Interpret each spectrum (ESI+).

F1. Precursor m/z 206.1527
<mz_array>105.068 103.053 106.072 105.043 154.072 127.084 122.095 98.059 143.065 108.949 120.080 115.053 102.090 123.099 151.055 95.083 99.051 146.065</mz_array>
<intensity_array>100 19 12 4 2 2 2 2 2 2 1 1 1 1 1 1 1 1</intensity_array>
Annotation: Ion formula C13H20NO+; adduct and structure open. Observed at 101 s.
Peak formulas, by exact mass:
  103.053 = C8H7+
  105.068 = C8H9+

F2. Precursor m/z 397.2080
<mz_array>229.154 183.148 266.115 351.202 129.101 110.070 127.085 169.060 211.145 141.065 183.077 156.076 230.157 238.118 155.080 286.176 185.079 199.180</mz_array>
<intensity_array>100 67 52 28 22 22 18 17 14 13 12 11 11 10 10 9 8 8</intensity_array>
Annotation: Ion C18H29N4O6+, likely [M+H]+ of C18H28N4O6; structure open. Class: Polypeptides. Observed at 244 s.
Peak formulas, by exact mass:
  110.070 = C5H8N3+
  127.085 = C6H11N2O+
  129.101 = C6H13N2O+
  141.065 = C6H9N2O2+
  155.080 = C7H11N2O2+
  156.076 = C6H10N3O2+
  169.060 = C7H9N2O3+
  183.148 = C10H19N2O+
  199.180 = C11H23N2O+
  211.145 = C16H19+
  266.115 = C17H16NO2+
  286.176 = C13H24N3O4+
  351.202 = C17H27N4O4+ (loss of CH2O2)
Candidates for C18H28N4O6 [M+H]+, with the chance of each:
  0.18 CCC(C)C(NC(=O)C1CCCN1C(=O)CNC(=O)C1CCC(=O)N1)C(=O)O (in silico)
  0.05 CC(C)CC(NC(=O)C1CCCN1C(=O)CNC(=O)C1CCC(=O)N1)C(=O)O (in silico)
  0.77 not listed

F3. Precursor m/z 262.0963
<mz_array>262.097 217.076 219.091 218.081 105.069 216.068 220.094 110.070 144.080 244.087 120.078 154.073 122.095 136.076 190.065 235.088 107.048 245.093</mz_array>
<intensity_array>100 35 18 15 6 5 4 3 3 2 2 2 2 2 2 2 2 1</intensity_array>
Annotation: Ion C16H12N3O+, likely [M+H]+ of C16H11N3O; structure open. Observed at 258 s.
Peak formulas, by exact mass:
  107.048 = C7H7O+
  190.065 = C14H8N+ (loss of C2H4N2O)
  217.076 = C15H9N2+ (loss of CH3NO)
  219.091 = C15H11N2+ (loss of HNCO)
  244.087 = C16H10N3+ (loss of H2O)
  262.097 = C16H12N3O+ (precursor)
Candidates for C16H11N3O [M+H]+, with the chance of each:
  0.10 10H-indolo[3,2-b]quinoline-11-carboxamide, NC(=O)c1c2ccccc2nc2c1[nH]c1ccccc12
  0.90 not listed

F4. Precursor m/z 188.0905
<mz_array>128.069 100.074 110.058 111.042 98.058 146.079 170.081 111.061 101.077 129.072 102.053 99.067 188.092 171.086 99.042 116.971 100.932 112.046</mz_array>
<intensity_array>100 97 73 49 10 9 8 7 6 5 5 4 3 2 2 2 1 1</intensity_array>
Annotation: Ion formula C8H14NO4+; adduct and structure open. Observed at 326 s.
Peak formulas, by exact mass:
  98.058 = C5H8NO+ (loss of C3H6O3)
  100.074 = C5H10NO+ (loss of C3H4O3)
  102.053 = C4H8NO2+ (loss of C4H6O2)
  110.058 = C6H8NO+ (loss of C2H6O3)
  111.042 = C6H7O2+ (loss of C2H7NO2)
  128.069 = C6H10NO2+ (loss of C2H4O2)
  146.079 = C6H12NO3+ (loss of C2H2O)
  170.081 = C8H12NO3+ (loss of H2O)
  188.092 = C8H14NO4+ (precursor)

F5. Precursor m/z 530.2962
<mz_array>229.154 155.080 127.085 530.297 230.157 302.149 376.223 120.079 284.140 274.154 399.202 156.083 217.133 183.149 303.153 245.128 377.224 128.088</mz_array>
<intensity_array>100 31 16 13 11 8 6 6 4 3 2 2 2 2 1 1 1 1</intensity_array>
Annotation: Ion C27H40N5O6+, likely [M+H]+ of C27H39N5O6; structure open. Class: Polypeptides. Observed at 331 s.
Peak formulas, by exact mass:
  120.079 = C8H10N+
  127.085 = C6H11N2O+
  155.080 = C7H11N2O2+
  302.149 = C16H20N3O3+
  530.297 = C27H40N5O6+ (precursor)
Candidates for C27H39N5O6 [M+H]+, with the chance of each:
  0.49 CCC(C)C(NC(=O)C1CCCN1C(=O)C(Cc1ccccc1)NC(=O)C1CCCN1C(=O)CN)C(=O)O
  0.21 CC(C)CC(NC(=O)C1CCCN1C(=O)C(Cc1ccccc1)NC(=O)C1CCCN1C(=O)CN)C(=O)O
  0.30 not listed

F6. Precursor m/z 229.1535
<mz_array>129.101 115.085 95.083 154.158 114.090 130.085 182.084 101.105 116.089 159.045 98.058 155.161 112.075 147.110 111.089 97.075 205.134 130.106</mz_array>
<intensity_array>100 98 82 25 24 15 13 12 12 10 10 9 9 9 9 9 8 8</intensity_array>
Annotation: Ion formula C11H21N2O3+; adduct and structure open. Observed at 333 s.
Peak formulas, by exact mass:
  95.083 = C7H11+
  97.075 = C5H9N2+
  98.058 = C5H8NO+
  101.105 = C5H13N2+
  111.089 = C6H11N2+
  112.075 = C6H10NO+
  114.090 = C6H12NO+
  115.085 = C5H11N2O+
  129.101 = C6H13N2O+
  130.085 = C6H12NO2+ (loss of C5H9NO)
  147.110 = C6H15N2O2+ (loss of C5H6O)
  154.158 = C10H20N+ (loss of CHNO3)

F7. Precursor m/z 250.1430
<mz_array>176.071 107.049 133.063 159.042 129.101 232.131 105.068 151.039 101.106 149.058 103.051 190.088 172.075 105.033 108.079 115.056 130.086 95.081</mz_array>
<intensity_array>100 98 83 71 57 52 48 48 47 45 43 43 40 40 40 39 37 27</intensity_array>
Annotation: Ion formula C14H20NO3+; adduct and structure open. Observed at 359 s.
Peak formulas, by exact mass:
  103.051 = C8H7+
  105.033 = C7H5O+
  105.068 = C8H9+
  107.049 = C7H7O+
  108.079 = C7H10N+
  130.086 = C6H12NO2+
  133.063 = C9H9O+
  149.058 = C9H9O2+
  151.039 = C8H7O3+ (loss of C6H13N)
  172.075 = C11H10NO+ (loss of C3H10O2)
  176.071 = C10H10NO2+ (loss of C4H10O)
  232.131 = C14H18NO2+ (loss of H2O)

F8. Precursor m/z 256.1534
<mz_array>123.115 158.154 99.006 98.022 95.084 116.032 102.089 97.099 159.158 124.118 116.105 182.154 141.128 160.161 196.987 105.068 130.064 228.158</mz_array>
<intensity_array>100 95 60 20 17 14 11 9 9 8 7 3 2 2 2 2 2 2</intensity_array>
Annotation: Ion C13H22NO4+, likely [M+H]+ of C13H21NO4; structure open. Observed at 390 s.
Peak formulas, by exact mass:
  95.084 = C7H11+
  97.099 = C7H13+
  98.022 = C4H4NO2+
  99.006 = C4H3O3+
  102.089 = C5H12NO+
  116.032 = C4H6NO3+
  116.105 = C6H14NO+
  123.115 = C9H15+
  158.154 = C9H20NO+ (loss of C4H2O3)

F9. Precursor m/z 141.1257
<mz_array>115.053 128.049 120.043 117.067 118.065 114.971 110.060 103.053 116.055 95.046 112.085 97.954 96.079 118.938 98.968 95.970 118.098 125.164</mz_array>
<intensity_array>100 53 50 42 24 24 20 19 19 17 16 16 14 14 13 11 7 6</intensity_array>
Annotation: Unknown. Observed at 393 s.

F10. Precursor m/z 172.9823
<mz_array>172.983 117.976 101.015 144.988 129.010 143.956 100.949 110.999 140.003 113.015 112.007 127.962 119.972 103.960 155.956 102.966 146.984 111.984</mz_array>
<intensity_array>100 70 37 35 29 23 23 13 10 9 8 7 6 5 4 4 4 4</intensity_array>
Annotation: Best ion formula, uncertain: C5H5N2OS2+. Observed at 458 s.
Peak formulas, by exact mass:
  100.949 = C3HS2+ (loss of C2H4N2O)
  101.015 = C3H5N2S+ (loss of C2OS)
  102.966 = C3H3S2+ (loss of C2H2N2O)
  103.960 = C2H2NS2+ (loss of C3H3NO)
  110.999 = C4H3N2S+ (loss of CH2OS)
  111.984 = C4H2NOS+ (loss of CH3NS)
  113.015 = C4H5N2S+ (loss of COS)
  117.976 = C3H4NS2+ (loss of C2HNO)
  127.962 = C4H2NS2+ (loss of CH3NO)
  129.010 = C4H5N2OS+ (loss of CS)
  143.956 = C4H2NOS2+ (loss of CH3N)
  144.988 = C4H5N2S2+ (loss of CO)
  172.983 = C5H5N2OS2+ (precursor)

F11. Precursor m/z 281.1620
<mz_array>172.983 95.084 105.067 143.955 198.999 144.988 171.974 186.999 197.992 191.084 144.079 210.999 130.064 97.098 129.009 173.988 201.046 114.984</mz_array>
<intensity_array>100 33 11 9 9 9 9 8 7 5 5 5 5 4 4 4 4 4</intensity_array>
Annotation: No annotation. Observed at 466 s.

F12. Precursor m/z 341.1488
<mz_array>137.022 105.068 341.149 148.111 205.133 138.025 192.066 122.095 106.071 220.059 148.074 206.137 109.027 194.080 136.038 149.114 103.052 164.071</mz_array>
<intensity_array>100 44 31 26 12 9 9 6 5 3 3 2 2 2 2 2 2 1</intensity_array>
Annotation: Ion C19H21N2O4+, likely [M+H]+ of C19H20N2O4; structure open. Class: Carboxylic acids and derivatives. Observed at 471 s.
Peak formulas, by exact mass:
  105.068 = C8H9+
  122.095 = C8H12N+
  137.022 = C7H5O3+
  148.111 = C10H14N+
  205.133 = C12H17N2O+
  341.149 = C19H21N2O4+ (precursor)

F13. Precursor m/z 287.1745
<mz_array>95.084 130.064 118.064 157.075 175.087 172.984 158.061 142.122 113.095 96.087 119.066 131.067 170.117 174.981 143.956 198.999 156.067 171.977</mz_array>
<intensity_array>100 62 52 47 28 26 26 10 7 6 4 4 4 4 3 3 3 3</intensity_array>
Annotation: Ion C17H23N2O2+, likely [M+H]+ of C17H22N2O2; structure open. Class: Indoles and derivatives. Observed at 474 s.
Peak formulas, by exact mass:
  95.084 = C7H11+
  113.095 = C7H13O+
  118.064 = C8H8N+
  130.064 = C9H8N+
  142.122 = C8H16NO+
  157.075 = C10H9N2+
  175.087 = C10H11N2O+

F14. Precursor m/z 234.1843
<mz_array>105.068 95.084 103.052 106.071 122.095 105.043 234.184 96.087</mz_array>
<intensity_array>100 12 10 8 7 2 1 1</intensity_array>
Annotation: Ion formula C15H24NO+; adduct and structure open. Observed at 507 s.
Peak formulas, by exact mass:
  95.084 = C7H11+
  103.052 = C8H7+
  105.068 = C8H9+
  122.095 = C8H12N+
  234.184 = C15H24NO+ (precursor)

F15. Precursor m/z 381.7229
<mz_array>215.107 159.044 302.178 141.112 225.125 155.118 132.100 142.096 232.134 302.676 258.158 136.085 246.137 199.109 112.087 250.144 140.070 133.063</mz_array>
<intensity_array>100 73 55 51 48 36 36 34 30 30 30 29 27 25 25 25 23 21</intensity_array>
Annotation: Unassigned. Observed at 514 s.

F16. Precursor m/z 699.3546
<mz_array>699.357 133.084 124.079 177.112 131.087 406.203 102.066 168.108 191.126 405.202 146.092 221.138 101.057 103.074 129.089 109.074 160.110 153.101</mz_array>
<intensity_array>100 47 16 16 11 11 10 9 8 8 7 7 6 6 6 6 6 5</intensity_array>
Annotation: Formula C38H44F2N8O3 ([M+H]+), rings plus double bonds: 20. No structure assigned. Observed at 520 s.
Peak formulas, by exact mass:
  102.066 = C3H8N3O+
  103.074 = C5H11O2+
  109.074 = C6H9N2+
  131.087 = C7H12FO+
  699.357 = C38H45F2N8O3+ (precursor)

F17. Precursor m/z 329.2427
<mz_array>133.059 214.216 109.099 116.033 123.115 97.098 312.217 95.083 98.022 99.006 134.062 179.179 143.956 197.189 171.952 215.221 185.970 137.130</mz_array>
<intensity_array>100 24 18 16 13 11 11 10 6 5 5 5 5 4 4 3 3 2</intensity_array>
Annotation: Ion C17H33N2O4+, likely [M+H]+ of C17H32N2O4; structure open. Class: Carboxylic acids and derivatives. Observed at 543 s.
Peak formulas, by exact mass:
  95.083 = C7H11+
  97.098 = C7H13+
  98.022 = C4H4NO2+
  99.006 = C4H3O3+
  109.099 = C8H13+
  116.033 = C4H6NO3+
  123.115 = C9H15+
  133.059 = C4H9N2O3+
  179.179 = C13H23+
  197.189 = C13H25O+
  214.216 = C13H28NO+
  312.217 = C17H30NO4+ (loss of NH3)

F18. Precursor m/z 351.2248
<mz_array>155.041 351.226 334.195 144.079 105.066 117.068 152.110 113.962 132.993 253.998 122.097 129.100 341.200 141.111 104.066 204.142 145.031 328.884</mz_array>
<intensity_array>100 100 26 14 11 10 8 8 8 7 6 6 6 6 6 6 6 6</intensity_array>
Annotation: Ion C17H32N2NaO4+, likely [M+Na]+ of C17H32N2O4; structure open. Class: Carboxylic acids and derivatives. This ion alone may not settle the call. Observed at 544 s.
Peak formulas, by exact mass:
  129.100 = C6H13N2O+
  155.041 = C4H8N2NaO3+
  334.195 = C17H29NNaO4+ (loss of NH3)
  351.226 = C17H32N2NaO4+ (precursor)

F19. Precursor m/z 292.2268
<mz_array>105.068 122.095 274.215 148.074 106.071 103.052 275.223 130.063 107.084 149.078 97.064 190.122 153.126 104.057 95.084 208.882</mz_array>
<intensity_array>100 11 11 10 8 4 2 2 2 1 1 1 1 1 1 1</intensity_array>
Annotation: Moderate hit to 3-hydroxydecanoyl phenethylamine, CCCCCCCC(O)CC(=O)NCCc1ccccc1; C18H29NO2 as [M+H]+. The formula is firmer than the structure. The isomer CCc1ccc(NC(=O)CCCCCCCCCO)cc1 fits about as well. Observed at 546 s.
Peak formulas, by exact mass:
  95.084 = C7H11+
  97.064 = C6H9O+
  105.068 = C8H9+
  107.084 = C8H11+
  122.095 = C8H12N+
  130.063 = C9H8N+
  148.074 = C9H10NO+
  153.126 = C10H17O+
  190.122 = C12H16NO+
  274.215 = C18H28NO+ (loss of H2O)

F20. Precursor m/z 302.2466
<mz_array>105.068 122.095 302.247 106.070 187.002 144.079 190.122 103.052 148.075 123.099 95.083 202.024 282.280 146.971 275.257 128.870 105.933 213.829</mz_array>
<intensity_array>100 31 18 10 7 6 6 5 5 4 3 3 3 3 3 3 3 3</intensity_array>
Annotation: Ion formula C20H32NO+; adduct and structure open. Class: Fatty Acyls. Observed at 562 s.
Peak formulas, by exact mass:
  103.052 = C8H7+
  105.068 = C8H9+
  122.095 = C8H12N+
  144.079 = C10H10N+
  148.075 = C9H10NO+
  190.122 = C12H16NO+
  302.247 = C20H32NO+ (precursor)

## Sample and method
Organism: Xenorhabdus
Acquired on: impact
Preparation in this study: Bacterial culture extracts analysed by UPLC-HRMS on a Bruker impact QTOF instrument.
Dataset: Xenorhabdus Photorhabdus GoetheUni
Tags: Xenorhabdus, Photorhabus
Accession: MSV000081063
